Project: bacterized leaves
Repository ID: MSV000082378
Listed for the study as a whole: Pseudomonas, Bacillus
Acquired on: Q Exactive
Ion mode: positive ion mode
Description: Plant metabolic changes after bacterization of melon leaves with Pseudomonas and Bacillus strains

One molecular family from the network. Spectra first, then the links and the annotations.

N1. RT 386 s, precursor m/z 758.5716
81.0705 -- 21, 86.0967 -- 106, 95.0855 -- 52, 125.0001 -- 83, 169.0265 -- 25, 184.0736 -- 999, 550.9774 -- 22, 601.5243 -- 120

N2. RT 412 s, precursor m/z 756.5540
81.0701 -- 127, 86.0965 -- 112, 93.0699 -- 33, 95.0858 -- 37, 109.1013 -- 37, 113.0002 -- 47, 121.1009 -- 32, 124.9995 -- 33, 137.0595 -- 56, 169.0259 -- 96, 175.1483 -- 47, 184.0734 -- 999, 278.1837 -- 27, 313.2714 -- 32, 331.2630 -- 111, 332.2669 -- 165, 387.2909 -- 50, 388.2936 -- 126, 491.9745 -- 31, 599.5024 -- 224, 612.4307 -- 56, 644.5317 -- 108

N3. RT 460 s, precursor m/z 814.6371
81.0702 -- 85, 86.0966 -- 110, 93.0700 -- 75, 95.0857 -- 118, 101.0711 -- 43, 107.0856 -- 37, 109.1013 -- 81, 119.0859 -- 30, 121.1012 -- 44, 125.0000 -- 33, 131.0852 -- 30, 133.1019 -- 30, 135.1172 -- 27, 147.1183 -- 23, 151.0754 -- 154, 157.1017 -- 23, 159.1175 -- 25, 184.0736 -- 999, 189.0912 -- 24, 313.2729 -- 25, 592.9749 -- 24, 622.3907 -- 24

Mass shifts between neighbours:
N1 vs N2: delta m/z 2.0176, +H2
N3 vs N1: delta m/z 56.0655, +C4H8

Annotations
N1: [M+H]+ of PC 34:2, C42H80NO8P (rule-based lipid annotation).
N2: Level 3: PC 34:3 | C42H78NO8P | [M+H]+.
N3: phosphatidylcholine; PC 38:2; C46H88NO8P; [M+H]+. Sum composition; the individual chains are not resolved.
